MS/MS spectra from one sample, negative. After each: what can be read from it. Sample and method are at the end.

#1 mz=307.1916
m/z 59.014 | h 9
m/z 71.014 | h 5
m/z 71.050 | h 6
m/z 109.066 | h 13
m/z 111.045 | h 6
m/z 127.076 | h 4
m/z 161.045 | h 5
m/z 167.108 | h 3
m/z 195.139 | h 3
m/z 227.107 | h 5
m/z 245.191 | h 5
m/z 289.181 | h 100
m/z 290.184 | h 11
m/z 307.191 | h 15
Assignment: Ion C18H27O4-, likely [M-H]- of C18H28O4; structure open. Energy setting: 27.5.
Possible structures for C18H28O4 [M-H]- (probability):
8-[2-oxo-5-[(E)-3-oxopent-1-enyl]cyclopentyl]octanoic acid, CCC(=O)C=CC1CCC(=O)C1CCCCCCCC(=O)O, p=0.22
something else, p=0.78
Peak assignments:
m/z 307.191 C18H27O4- (precursor)
m/z 289.181 C18H25O3-
m/z 245.191 C17H25O-
m/z 111.045 C6H7O2-
m/z 109.066 C7H9O-
m/z 71.050 C4H7O-
m/z 71.014 C3H3O2-
m/z 59.014 C2H3O2-

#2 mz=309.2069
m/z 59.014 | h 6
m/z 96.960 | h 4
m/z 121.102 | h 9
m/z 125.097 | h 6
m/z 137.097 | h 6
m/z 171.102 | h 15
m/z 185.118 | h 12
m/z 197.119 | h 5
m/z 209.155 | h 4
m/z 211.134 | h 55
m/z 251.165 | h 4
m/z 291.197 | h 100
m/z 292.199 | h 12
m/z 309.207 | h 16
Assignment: Composition C18H29O4-; not identified further. Likely class: Fatty Acyls. Energy setting: 27.5.
Peak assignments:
m/z 309.207 C18H29O4- (precursor)
m/z 291.197 C18H27O3-
m/z 211.134 C12H19O3-
m/z 197.119 C11H17O3-
m/z 185.118 C10H17O3-
m/z 171.102 C9H15O3-
m/z 137.097 C9H13O-
m/z 125.097 C8H13O-
m/z 121.102 C9H13-
m/z 59.014 C2H3O2-

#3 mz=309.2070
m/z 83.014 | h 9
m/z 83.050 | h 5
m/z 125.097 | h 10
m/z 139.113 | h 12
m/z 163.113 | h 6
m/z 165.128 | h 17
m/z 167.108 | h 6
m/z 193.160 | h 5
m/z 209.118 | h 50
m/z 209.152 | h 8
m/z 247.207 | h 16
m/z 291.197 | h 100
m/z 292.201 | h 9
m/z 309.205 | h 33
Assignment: Composition C18H29O4-; not identified further. Likely class: Fatty Acyls. Energy setting: 27.5.
Peak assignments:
m/z 309.205 C18H29O4- (precursor)
m/z 291.197 C18H27O3-
m/z 247.207 C17H27O-
m/z 209.118 C12H17O3-
m/z 193.160 C13H21O-
m/z 167.108 C10H15O2-
m/z 165.128 C11H17O-
m/z 163.113 C11H15O-
m/z 139.113 C9H15O-
m/z 125.097 C8H13O-
m/z 83.050 C5H7O-
m/z 83.014 C4H3O2-

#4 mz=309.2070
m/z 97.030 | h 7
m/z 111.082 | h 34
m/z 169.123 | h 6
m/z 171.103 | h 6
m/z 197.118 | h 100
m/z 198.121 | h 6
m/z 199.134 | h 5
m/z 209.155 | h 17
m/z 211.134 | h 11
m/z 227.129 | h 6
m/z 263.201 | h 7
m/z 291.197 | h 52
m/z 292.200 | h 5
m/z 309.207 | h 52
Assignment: Composition C18H29O4-; not identified further. Energy setting: 27.5.
Peak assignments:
m/z 309.207 C18H29O4- (precursor)
m/z 291.197 C18H27O3-
m/z 227.129 C12H19O4-
m/z 211.134 C12H19O3-
m/z 209.155 C13H21O2-
m/z 199.134 C11H19O3-
m/z 197.118 C11H17O3-
m/z 171.103 C9H15O3-
m/z 169.123 C10H17O2-
m/z 111.082 C7H11O-
m/z 97.030 C5H5O2-

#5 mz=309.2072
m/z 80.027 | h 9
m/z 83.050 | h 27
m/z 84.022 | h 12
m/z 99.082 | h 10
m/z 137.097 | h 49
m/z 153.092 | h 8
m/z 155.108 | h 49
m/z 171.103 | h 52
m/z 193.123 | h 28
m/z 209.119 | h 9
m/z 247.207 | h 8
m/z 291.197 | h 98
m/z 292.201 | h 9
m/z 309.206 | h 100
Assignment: Composition C18H29O4-; not identified further. Energy setting: 27.5.
Peak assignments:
m/z 309.206 C18H29O4- (precursor)
m/z 291.197 C18H27O3-
m/z 247.207 C17H27O-
m/z 209.119 C12H17O3-
m/z 193.123 C12H17O2-
m/z 171.103 C9H15O3-
m/z 155.108 C9H15O2-
m/z 153.092 C9H13O2-
m/z 137.097 C9H13O-
m/z 99.082 C6H11O-
m/z 83.050 C5H7O-

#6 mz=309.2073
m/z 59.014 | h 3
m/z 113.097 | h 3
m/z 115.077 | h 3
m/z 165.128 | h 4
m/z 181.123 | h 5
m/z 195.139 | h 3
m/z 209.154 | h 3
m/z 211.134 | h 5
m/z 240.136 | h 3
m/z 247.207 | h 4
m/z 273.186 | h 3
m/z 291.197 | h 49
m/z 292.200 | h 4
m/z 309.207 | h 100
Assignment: Composition C18H29O4-; not identified further. Energy setting: 27.5.
Peak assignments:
m/z 309.207 C18H29O4- (precursor)
m/z 291.197 C18H27O3-
m/z 273.186 C18H25O2-
m/z 247.207 C17H27O-
m/z 211.134 C12H19O3-
m/z 209.154 C13H21O2-
m/z 195.139 C12H19O2-
m/z 181.123 C11H17O2-
m/z 165.128 C11H17O-
m/z 115.077 C6H11O2-
m/z 113.097 C7H13O-
m/z 59.014 C2H3O2-

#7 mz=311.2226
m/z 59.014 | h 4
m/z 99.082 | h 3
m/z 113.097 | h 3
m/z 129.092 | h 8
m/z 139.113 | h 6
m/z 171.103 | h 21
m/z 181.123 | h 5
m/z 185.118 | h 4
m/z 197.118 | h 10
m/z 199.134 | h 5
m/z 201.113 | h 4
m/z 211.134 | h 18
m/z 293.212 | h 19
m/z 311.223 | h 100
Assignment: Composition C18H31O4-; not identified further. Energy setting: 27.5.
Peak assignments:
m/z 311.223 C18H31O4- (precursor)
m/z 293.212 C18H29O3-
m/z 211.134 C12H19O3-
m/z 201.113 C10H17O4-
m/z 199.134 C11H19O3-
m/z 197.118 C11H17O3-
m/z 185.118 C10H17O3-
m/z 181.123 C11H17O2-
m/z 171.103 C9H15O3-
m/z 139.113 C9H15O-
m/z 129.092 C7H13O2-
m/z 113.097 C7H13O-
m/z 99.082 C6H11O-
m/z 59.014 C2H3O2-

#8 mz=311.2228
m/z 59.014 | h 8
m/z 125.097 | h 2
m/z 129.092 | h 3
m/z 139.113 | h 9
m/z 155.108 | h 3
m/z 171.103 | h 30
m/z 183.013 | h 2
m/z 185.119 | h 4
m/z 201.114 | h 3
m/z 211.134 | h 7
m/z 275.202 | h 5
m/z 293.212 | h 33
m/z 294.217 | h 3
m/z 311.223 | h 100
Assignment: Composition C18H31O4-; not identified further. Likely class: Fatty Acyls. Energy setting: 27.5.
Peak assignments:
m/z 311.223 C18H31O4- (precursor)
m/z 293.212 C18H29O3-
m/z 275.202 C18H27O2-
m/z 211.134 C12H19O3-
m/z 201.114 C10H17O4-
m/z 185.119 C10H17O3-
m/z 171.103 C9H15O3-
m/z 155.108 C9H15O2-
m/z 139.113 C9H15O-
m/z 129.092 C7H13O2-
m/z 125.097 C8H13O-
m/z 59.014 C2H3O2-

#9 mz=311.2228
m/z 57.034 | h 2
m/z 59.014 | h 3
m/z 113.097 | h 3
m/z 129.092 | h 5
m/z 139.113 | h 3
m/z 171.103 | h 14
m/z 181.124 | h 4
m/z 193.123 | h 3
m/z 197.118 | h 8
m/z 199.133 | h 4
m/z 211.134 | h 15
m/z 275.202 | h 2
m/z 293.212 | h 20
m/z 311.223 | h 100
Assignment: Composition C18H31O4-; not identified further. Energy setting: 27.5.
Peak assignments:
m/z 311.223 C18H31O4- (precursor)
m/z 293.212 C18H29O3-
m/z 275.202 C18H27O2-
m/z 211.134 C12H19O3-
m/z 197.118 C11H17O3-
m/z 193.123 C12H17O2-
m/z 181.124 C11H17O2-
m/z 171.103 C9H15O3-
m/z 139.113 C9H15O-
m/z 129.092 C7H13O2-
m/z 113.097 C7H13O-
m/z 59.014 C2H3O2-
m/z 57.034 C3H5O-

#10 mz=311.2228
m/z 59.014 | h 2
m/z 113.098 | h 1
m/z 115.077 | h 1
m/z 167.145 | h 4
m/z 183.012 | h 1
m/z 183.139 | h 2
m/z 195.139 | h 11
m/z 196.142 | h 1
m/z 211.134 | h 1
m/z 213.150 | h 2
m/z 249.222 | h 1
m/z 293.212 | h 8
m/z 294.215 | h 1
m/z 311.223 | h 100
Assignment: Composition C18H31O4-; not identified further. Likely class: Fatty Acyls. Energy setting: 27.5.
Peak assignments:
m/z 311.223 C18H31O4- (precursor)
m/z 293.212 C18H29O3-
m/z 249.222 C17H29O-
m/z 213.150 C12H21O3-
m/z 211.134 C12H19O3-
m/z 195.139 C12H19O2-
m/z 183.139 C11H19O2-
m/z 167.145 C11H19O-
m/z 115.077 C6H11O2-
m/z 113.098 C7H13O-
m/z 59.014 C2H3O2-

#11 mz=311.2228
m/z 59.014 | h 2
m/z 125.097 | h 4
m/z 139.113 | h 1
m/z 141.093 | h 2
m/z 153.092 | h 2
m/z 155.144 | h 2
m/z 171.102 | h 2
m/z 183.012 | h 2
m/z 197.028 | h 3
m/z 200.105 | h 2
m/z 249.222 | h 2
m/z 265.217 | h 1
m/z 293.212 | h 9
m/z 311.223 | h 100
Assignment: Composition C18H31O4-; not identified further. Likely class: Fatty Acyls. Energy setting: 27.5.
Peak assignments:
m/z 311.223 C18H31O4- (precursor)
m/z 293.212 C18H29O3-
m/z 249.222 C17H29O-
m/z 171.102 C9H15O3-
m/z 155.144 C10H19O-
m/z 153.092 C9H13O2-
m/z 141.093 C8H13O2-
m/z 139.113 C9H15O-
m/z 125.097 C8H13O-
m/z 59.014 C2H3O2-

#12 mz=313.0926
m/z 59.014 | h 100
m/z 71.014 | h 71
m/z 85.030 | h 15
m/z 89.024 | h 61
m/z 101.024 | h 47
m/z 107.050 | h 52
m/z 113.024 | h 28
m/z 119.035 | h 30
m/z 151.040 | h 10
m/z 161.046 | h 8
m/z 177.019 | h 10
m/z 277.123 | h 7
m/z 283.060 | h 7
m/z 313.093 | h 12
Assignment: Ion C14H17O8-, likely [M-H]- of C14H18O8; structure open. Likely class: Organooxygen compounds. Energy setting: 27.5.
Possible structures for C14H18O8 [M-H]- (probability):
Mandelic acid O-Glucopyranoside, O=C(O)C(OC1OC(CO)C(O)C(O)C1O)c1ccccc1, p=0.18
O=C(O)c1ccccc1COC1OC(CO)C(O)C(O)C1O, p=0.03
something else, p=0.79
Peak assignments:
m/z 313.093 C14H17O8- (precursor)
m/z 177.019 C9H5O4-
m/z 161.046 C6H9O5-
m/z 151.040 C8H7O3-
m/z 119.035 C4H7O4-
m/z 113.024 C5H5O3-
m/z 107.050 C7H7O-
m/z 101.024 C4H5O3-
m/z 89.024 C3H5O3-
m/z 85.030 C4H5O2-
m/z 71.014 C3H3O2-
m/z 59.014 C2H3O2-

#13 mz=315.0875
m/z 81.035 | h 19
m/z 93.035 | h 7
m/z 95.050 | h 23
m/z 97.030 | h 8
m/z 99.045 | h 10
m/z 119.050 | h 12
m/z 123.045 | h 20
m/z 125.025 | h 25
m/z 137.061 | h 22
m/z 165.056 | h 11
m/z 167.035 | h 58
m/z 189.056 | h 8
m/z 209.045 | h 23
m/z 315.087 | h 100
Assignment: Ion C17H15O6-, likely [M-H]- of C17H16O6; structure open. Energy setting: 27.5.
Peak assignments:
m/z 315.087 C17H15O6- (precursor)
m/z 209.045 C10H9O5-
m/z 189.056 C11H9O3-
m/z 167.035 C8H7O4-
m/z 165.056 C9H9O3-
m/z 137.061 C8H9O2-
m/z 125.025 C6H5O3-
m/z 123.045 C7H7O2-
m/z 119.050 C8H7O-
m/z 99.045 C5H7O2-
m/z 97.030 C5H5O2-
m/z 95.050 C6H7O-
m/z 93.035 C6H5O-
m/z 81.035 C5H5O-

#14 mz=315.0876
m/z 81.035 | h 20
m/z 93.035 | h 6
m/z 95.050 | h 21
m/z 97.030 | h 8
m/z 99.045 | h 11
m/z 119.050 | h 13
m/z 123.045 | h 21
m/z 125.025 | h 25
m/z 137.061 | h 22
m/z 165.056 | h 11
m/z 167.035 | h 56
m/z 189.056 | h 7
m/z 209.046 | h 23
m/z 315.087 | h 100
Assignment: Ion C17H15O6-, likely [M-H]- of C17H16O6; structure open. Energy setting: 27.5.
Peak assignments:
m/z 315.087 C17H15O6- (precursor)
m/z 209.046 C10H9O5-
m/z 189.056 C11H9O3-
m/z 167.035 C8H7O4-
m/z 165.056 C9H9O3-
m/z 137.061 C8H9O2-
m/z 125.025 C6H5O3-
m/z 123.045 C7H7O2-
m/z 119.050 C8H7O-
m/z 99.045 C5H7O2-
m/z 97.030 C5H5O2-
m/z 95.050 C6H7O-
m/z 93.035 C6H5O-
m/z 81.035 C5H5O-

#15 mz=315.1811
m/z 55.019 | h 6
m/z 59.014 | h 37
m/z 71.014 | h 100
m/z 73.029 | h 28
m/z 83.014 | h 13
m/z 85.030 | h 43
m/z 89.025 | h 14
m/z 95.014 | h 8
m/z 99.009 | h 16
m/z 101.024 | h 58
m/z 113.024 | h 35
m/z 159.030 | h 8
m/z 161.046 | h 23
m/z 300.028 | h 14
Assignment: Ion C16H27O6-, likely [M-H]- of C16H28O6; structure open. Likely class: Prenol lipids. Energy setting: 27.5.
Possible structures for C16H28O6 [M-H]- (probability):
CC1=CCC(C(C)(C)OC2OC(CO)C(O)C(O)C2O)CC1, p=0.05
CC1(C)C2CCC1(C)C(OC1OC(CO)C(O)C(O)C1O)C2, p=0.04
Perilloside C, C=C(C)C1CCC(COC2OC(CO)C(O)C(O)C2O)CC1, p=0.04
Geranyl beta-D-glucopyranoside, CC(C)=CCCC(C)=CCOC1OC(CO)C(O)C(O)C1O, p=0.04
something else, p=0.83
Peak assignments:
m/z 161.046 C6H9O5-
m/z 159.030 C6H7O5-
m/z 113.024 C5H5O3-
m/z 101.024 C4H5O3-
m/z 99.009 C4H3O3-
m/z 95.014 C5H3O2-
m/z 89.025 C3H5O3-
m/z 85.030 C4H5O2-
m/z 83.014 C4H3O2-
m/z 73.029 C3H5O2-
m/z 71.014 C3H3O2-
m/z 59.014 C2H3O2-
m/z 55.019 C3H3O-

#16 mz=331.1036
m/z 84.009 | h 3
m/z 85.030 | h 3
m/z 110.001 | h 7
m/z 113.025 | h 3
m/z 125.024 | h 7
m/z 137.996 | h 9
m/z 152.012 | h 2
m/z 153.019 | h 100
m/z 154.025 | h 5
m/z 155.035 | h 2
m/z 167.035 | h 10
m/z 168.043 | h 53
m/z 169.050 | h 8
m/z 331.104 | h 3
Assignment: Composition C14H19O9-; not identified further. Likely class: Organooxygen compounds. Energy setting: 27.5.
Peak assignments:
m/z 331.104 C14H19O9- (precursor)
m/z 169.050 C8H9O4-
m/z 168.043 C8H8O4-•
m/z 167.035 C8H7O4-
m/z 153.019 C7H5O4-
m/z 125.024 C6H5O3-

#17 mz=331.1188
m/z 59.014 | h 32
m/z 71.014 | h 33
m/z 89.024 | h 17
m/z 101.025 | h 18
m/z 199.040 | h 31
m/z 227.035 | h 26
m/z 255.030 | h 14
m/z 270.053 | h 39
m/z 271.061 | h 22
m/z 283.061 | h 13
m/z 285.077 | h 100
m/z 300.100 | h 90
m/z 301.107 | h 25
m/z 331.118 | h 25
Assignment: Composition C18H19O6-; not identified further. Energy setting: 27.5.
Peak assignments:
m/z 331.118 C18H19O6- (precursor)
m/z 300.100 C17H16O5-•
m/z 285.077 C16H13O5-
m/z 270.053 C15H10O5-•
m/z 227.035 C13H7O4-
m/z 199.040 C12H7O3-
m/z 101.025 C4H5O3-
m/z 89.024 C3H5O3-
m/z 71.014 C3H3O2-
m/z 59.014 C2H3O2-

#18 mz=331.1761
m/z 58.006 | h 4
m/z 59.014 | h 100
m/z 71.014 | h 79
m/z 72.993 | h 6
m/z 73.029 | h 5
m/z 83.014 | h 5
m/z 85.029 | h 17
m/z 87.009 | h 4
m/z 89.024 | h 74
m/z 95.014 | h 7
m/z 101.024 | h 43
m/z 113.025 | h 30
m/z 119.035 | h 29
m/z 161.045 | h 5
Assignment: Ion C16H27O7-, likely [M-H]- of C16H28O7; structure open. Likely class: Prenol lipids. Energy setting: 27.5.
Peak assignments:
m/z 161.045 C6H9O5-
m/z 119.035 C4H7O4-
m/z 113.025 C5H5O3-
m/z 101.024 C4H5O3-
m/z 95.014 C5H3O2-
m/z 89.024 C3H5O3-
m/z 87.009 C3H3O3-
m/z 85.029 C4H5O2-
m/z 83.014 C4H3O2-
m/z 73.029 C3H5O2-
m/z 72.993 C2HO3-
m/z 71.014 C3H3O2-
m/z 59.014 C2H3O2-

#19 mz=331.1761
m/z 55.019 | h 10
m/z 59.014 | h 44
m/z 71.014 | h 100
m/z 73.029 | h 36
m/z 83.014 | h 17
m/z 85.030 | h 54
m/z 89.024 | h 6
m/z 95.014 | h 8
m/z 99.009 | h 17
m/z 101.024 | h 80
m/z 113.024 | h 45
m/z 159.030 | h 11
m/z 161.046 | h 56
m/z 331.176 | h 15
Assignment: Ion C16H27O7-, likely [M-H]- of C16H28O7; structure open. Likely class: Prenol lipids. Energy setting: 27.5.
Peak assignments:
m/z 331.176 C16H27O7- (precursor)
m/z 161.046 C6H9O5-
m/z 159.030 C6H7O5-
m/z 113.024 C5H5O3-
m/z 101.024 C4H5O3-
m/z 99.009 C4H3O3-
m/z 95.014 C5H3O2-
m/z 89.024 C3H5O3-
m/z 85.030 C4H5O2-
m/z 83.014 C4H3O2-
m/z 73.029 C3H5O2-
m/z 71.014 C3H3O2-
m/z 59.014 C2H3O2-
m/z 55.019 C3H3O-

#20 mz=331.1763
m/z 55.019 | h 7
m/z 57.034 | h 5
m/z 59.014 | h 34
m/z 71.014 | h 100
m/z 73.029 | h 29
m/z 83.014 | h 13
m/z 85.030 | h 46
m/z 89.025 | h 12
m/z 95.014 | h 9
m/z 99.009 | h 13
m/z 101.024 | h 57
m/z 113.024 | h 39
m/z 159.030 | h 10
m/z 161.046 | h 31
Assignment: Ion C16H27O7-, likely [M-H]- of C16H28O7; structure open. Likely class: Prenol lipids. Energy setting: 27.5.
Peak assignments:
m/z 161.046 C6H9O5-
m/z 159.030 C6H7O5-
m/z 113.024 C5H5O3-
m/z 101.024 C4H5O3-
m/z 99.009 C4H3O3-
m/z 95.014 C5H3O2-
m/z 89.025 C3H5O3-
m/z 85.030 C4H5O2-
m/z 83.014 C4H3O2-
m/z 73.029 C3H5O2-
m/z 71.014 C3H3O2-
m/z 59.014 C2H3O2-
m/z 57.034 C3H5O-
m/z 55.019 C3H3O-

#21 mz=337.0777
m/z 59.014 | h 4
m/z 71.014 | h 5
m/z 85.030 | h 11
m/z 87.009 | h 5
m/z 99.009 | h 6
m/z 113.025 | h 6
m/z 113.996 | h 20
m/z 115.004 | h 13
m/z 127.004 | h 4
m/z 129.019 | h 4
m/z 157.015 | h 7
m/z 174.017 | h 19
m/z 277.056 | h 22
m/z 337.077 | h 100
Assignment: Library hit: ascorbyl glucoside; C12H18O11; [M-H]-; O=C1OC(C(O)CO)C(O)=C1OC1OC(CO)C(O)C(O)C1O. A positional isomer or stereoisomer could give the same spectrum. Belongs to Lipids and lipid-like molecules > Fatty Acyls. Energy setting: 27.5.
Peak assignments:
m/z 337.077 C12H17O11- (precursor)
m/z 277.056 C10H13O9-
m/z 174.017 C6H6O6-•
m/z 157.015 C6H5O5-
m/z 129.019 C5H5O4-
m/z 127.004 C5H3O4-
m/z 115.004 C4H3O4-
m/z 113.996 C4H2O4-•
m/z 113.025 C5H5O3-
m/z 99.009 C4H3O3-
m/z 87.009 C3H3O3-
m/z 85.030 C4H5O2-
m/z 71.014 C3H3O2-
m/z 59.014 C2H3O2-

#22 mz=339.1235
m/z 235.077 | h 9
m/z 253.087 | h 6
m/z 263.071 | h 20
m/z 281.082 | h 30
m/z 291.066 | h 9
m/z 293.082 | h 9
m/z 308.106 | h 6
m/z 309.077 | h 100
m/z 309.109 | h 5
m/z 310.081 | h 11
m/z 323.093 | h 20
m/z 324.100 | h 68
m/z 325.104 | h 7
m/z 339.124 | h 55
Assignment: Composition C20H19O5-; not identified further. Energy setting: 27.5.
Peak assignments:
m/z 339.124 C20H19O5- (precursor)
m/z 324.100 C19H16O5-•
m/z 323.093 C19H15O5-
m/z 309.077 C18H13O5-
m/z 293.082 C18H13O4-
m/z 291.066 C18H11O4-
m/z 281.082 C17H13O4-
m/z 263.071 C17H11O3-
m/z 235.077 C16H11O2-

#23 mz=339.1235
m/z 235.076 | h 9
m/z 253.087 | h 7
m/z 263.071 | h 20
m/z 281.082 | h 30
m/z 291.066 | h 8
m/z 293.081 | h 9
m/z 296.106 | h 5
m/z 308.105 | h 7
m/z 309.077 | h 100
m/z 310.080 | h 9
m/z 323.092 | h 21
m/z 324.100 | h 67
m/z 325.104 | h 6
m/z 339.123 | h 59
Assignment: Composition C20H19O5-; not identified further. Energy setting: 27.5.
Peak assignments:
m/z 339.123 C20H19O5- (precursor)
m/z 309.077 C18H13O5-
m/z 281.082 C17H13O4-
m/z 263.071 C17H11O3-

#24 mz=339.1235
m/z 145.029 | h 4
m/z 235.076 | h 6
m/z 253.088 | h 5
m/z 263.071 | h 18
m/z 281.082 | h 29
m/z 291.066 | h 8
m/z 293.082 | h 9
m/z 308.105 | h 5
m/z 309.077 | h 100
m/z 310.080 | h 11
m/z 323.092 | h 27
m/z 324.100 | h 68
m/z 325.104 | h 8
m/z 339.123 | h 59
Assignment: Composition C20H19O5-; not identified further. Energy setting: 27.5.
Peak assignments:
m/z 339.123 C20H19O5- (precursor)
m/z 309.077 C18H13O5-
m/z 293.082 C18H13O4-
m/z 291.066 C18H11O4-
m/z 281.082 C17H13O4-
m/z 263.071 C17H11O3-
m/z 253.088 C16H13O3-
m/z 235.076 C16H11O2-

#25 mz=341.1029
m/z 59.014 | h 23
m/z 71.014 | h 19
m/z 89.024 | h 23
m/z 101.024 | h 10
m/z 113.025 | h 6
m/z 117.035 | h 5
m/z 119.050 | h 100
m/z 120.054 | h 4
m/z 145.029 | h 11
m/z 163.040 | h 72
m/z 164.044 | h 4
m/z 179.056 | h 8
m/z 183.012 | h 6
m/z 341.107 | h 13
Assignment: Composition C19H17O6-; not identified further. Likely class: Cinnamic acids and derivatives. Energy setting: 27.5.
Peak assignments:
m/z 341.107 C19H17O6- (precursor)
m/z 163.040 C9H7O3-
m/z 145.029 C9H5O2-
m/z 119.050 C8H7O-
m/z 117.035 C8H5O-
m/z 113.025 C5H5O3-
m/z 101.024 C4H5O3-
m/z 89.024 C3H5O3-
m/z 71.014 C3H3O2-
m/z 59.014 C2H3O2-

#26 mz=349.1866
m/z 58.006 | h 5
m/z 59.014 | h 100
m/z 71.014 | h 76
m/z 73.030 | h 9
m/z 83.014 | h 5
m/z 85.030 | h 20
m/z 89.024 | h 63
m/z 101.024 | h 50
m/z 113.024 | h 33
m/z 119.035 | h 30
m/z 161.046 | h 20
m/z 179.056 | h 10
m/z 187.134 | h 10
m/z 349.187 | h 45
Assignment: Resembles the [M-H]- spectrum of 2-(6-hydroxy-2,6-dimethylocta-2,7-dienoxy)-6-(hydroxymethyl)oxane-3,4,5-triol (C=CC(C)(O)CCC=C(C)COC1OC(CO)C(O)C(O)C1O, m/z 331.1762); the precursor differs by +H2O. 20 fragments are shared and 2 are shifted. That gives C16H29O8-. Probably water added: a hydrated form, or a less dehydrated ion of the same compound; the site is not known. Energy setting: 27.5.
Peak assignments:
m/z 349.187 C16H29O8- (precursor)
m/z 187.134 C10H19O3-
m/z 179.056 C6H11O6-
m/z 161.046 C6H9O5-
m/z 119.035 C4H7O4-
m/z 113.024 C5H5O3-
m/z 101.024 C4H5O3-
m/z 89.024 C3H5O3-
m/z 85.030 C4H5O2-
m/z 83.014 C4H3O2-
m/z 73.030 C3H5O2-
m/z 71.014 C3H3O2-
m/z 59.014 C2H3O2-

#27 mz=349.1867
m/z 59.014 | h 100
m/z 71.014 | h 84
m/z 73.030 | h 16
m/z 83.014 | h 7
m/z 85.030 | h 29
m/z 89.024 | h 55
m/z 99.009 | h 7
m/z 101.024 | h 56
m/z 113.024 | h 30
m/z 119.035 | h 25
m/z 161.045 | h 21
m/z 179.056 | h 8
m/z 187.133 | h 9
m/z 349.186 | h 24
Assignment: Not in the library, but it fragments like 2-(6-hydroxy-2,6-dimethylocta-2,7-dienoxy)-6-(hydroxymethyl)oxane-3,4,5-triol (C=CC(C)(O)CCC=C(C)COC1OC(CO)C(O)C(O)C1O) offset by +18.0106 = +H2O. 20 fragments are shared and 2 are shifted. That gives C16H29O8-. Reads as water added: a hydrated form, or a less dehydrated ion of the same compound. Energy setting: 27.5.
Peak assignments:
m/z 349.186 C16H29O8- (precursor)
m/z 179.056 C6H11O6-
m/z 161.045 C6H9O5-
m/z 119.035 C4H7O4-
m/z 113.024 C5H5O3-
m/z 101.024 C4H5O3-
m/z 99.009 C4H3O3-
m/z 89.024 C3H5O3-
m/z 85.030 C4H5O2-
m/z 83.014 C4H3O2-
m/z 73.030 C3H5O2-
m/z 71.014 C3H3O2-
m/z 59.014 C2H3O2-

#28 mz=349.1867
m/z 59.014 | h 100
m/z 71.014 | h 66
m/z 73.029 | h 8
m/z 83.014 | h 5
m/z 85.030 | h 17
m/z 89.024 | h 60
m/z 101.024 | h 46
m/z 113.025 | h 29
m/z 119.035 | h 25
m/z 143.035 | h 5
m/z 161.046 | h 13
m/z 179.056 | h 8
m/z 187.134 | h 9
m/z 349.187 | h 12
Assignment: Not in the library, but it fragments like 2-(6-hydroxy-2,6-dimethylocta-2,7-dienoxy)-6-(hydroxymethyl)oxane-3,4,5-triol (C=CC(C)(O)CCC=C(C)COC1OC(CO)C(O)C(O)C1O) offset by +18.0106 = +H2O. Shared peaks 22, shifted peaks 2. That gives C16H29O8-. Likely change: water added: a hydrated form, or a less dehydrated ion of the same compound. Energy setting: 27.5.
Peak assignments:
m/z 349.187 C16H29O8- (precursor)
m/z 187.134 C10H19O3-
m/z 179.056 C6H11O6-
m/z 161.046 C6H9O5-
m/z 143.035 C6H7O4-
m/z 119.035 C4H7O4-
m/z 113.025 C5H5O3-
m/z 101.024 C4H5O3-
m/z 89.024 C3H5O3-
m/z 85.030 C4H5O2-
m/z 83.014 C4H3O2-
m/z 73.029 C3H5O2-
m/z 71.014 C3H3O2-
m/z 59.014 C2H3O2-

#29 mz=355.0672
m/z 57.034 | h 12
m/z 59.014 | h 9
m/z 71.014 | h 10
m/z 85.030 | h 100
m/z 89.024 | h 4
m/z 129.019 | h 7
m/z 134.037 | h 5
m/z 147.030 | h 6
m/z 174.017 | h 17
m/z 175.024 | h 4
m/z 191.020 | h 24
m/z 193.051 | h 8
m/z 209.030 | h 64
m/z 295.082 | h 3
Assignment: Tentative: Coumaroyl + C6H9O8 (C15H16O10, [M-H]-), O=C(C=Cc1ccc(O)cc1)OC(C(=O)O)C(O)C(O)C(O)C(=O)O, or a close isomer. (Organic oxygen compounds > Organooxygen compounds). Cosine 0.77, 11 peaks. Energy setting: 27.5.
Peak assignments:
m/z 209.030 C6H9O8-
m/z 191.020 C6H7O7-
m/z 147.030 C5H7O5-
m/z 89.024 C3H5O3-
m/z 85.030 C4H5O2-
m/z 71.014 C3H3O2-
m/z 59.014 C2H3O2-

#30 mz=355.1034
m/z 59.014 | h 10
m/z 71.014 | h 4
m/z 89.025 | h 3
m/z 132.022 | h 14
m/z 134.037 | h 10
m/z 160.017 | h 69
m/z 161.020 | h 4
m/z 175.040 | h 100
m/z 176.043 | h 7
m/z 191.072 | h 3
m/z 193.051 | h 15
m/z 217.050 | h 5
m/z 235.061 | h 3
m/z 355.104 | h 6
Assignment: Ion C16H19O9-, likely [M-H]- of C16H20O9; structure open. Likely class: Cinnamic acids and derivatives. Energy setting: 27.5.
Possible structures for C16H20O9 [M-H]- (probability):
COc1cc(C=CC(=O)OC2C(O)OC(CO)C(O)C2O)ccc1O, p=0.47
HY-N2723, COc1cc(C=CC(=O)OCC2OC(O)C(O)C(O)C2O)ccc1O, p=0.04
Feruloyl Hexoside, COc1cc(C=CC(=O)OC2OC(CO)C(O)C(O)C2O)ccc1O, p=0.04
something else, p=0.45
Peak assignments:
m/z 355.104 C16H19O9- (precursor)
m/z 217.050 C12H9O4-
m/z 193.051 C10H9O4-
m/z 175.040 C10H7O3-
m/z 59.014 C2H3O2-

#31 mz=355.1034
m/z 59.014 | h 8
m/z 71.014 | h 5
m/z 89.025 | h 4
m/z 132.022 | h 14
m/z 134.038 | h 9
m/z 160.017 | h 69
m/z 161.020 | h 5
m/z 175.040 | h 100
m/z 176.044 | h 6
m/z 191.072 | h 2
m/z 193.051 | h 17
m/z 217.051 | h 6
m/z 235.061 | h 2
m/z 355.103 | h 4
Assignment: Ion C16H19O9-, likely [M-H]- of C16H20O9; structure open. Likely class: Cinnamic acids and derivatives. Energy setting: 27.5.
Possible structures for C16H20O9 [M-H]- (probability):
COc1cc(C=CC(=O)OC2C(O)OC(CO)C(O)C2O)ccc1O, p=0.47
HY-N2723, COc1cc(C=CC(=O)OCC2OC(O)C(O)C(O)C2O)ccc1O, p=0.04
Feruloyl Hexoside, COc1cc(C=CC(=O)OC2OC(CO)C(O)C(O)C2O)ccc1O, p=0.04
something else, p=0.45
Peak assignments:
m/z 355.103 C16H19O9- (precursor)
m/z 217.051 C12H9O4-
m/z 193.051 C10H9O4-
m/z 175.040 C10H7O3-
m/z 71.014 C3H3O2-
m/z 59.014 C2H3O2-

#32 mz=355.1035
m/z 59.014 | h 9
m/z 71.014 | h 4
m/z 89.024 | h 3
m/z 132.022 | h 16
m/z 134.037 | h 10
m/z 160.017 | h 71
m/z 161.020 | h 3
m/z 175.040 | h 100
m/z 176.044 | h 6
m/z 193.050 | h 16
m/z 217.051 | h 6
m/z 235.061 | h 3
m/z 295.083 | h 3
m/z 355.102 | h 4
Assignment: Ion C16H19O9-, likely [M-H]- of C16H20O9; structure open. Likely class: Cinnamic acids and derivatives. Energy setting: 27.5.
Possible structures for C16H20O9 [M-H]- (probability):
COc1cc(C=CC(=O)OC2C(O)OC(CO)C(O)C2O)ccc1O, p=0.47
HY-N2723, COc1cc(C=CC(=O)OCC2OC(O)C(O)C(O)C2O)ccc1O, p=0.04
Feruloyl Hexoside, COc1cc(C=CC(=O)OC2OC(CO)C(O)C(O)C2O)ccc1O, p=0.04
something else, p=0.45
Peak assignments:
m/z 355.102 C16H19O9- (precursor)
m/z 217.051 C12H9O4-
m/z 193.050 C10H9O4-
m/z 175.040 C10H7O3-
m/z 59.014 C2H3O2-

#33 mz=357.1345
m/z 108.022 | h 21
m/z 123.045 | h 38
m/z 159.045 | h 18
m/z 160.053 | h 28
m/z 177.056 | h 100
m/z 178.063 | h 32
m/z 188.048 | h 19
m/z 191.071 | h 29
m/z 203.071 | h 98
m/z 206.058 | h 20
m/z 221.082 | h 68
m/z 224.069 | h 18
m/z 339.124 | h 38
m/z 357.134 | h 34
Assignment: Ion C20H21O6-, likely [M-H]- of C20H22O6; structure open. Energy setting: 27.5.
Peak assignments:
m/z 357.134 C20H21O6- (precursor)
m/z 339.124 C20H19O5-
m/z 221.082 C12H13O4-
m/z 206.058 C11H10O4-•
m/z 203.071 C12H11O3-
m/z 191.071 C11H11O3-
m/z 188.048 C11H8O3-•
m/z 178.063 C10H10O3-•
m/z 177.056 C10H9O3-
m/z 160.053 C10H8O2-•
m/z 159.045 C10H7O2-
m/z 123.045 C7H7O2-
m/z 108.022 C6H4O2-•

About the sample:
Study organism: Arundina graminifolia
Mass spectrometer: Q Exactive
Study: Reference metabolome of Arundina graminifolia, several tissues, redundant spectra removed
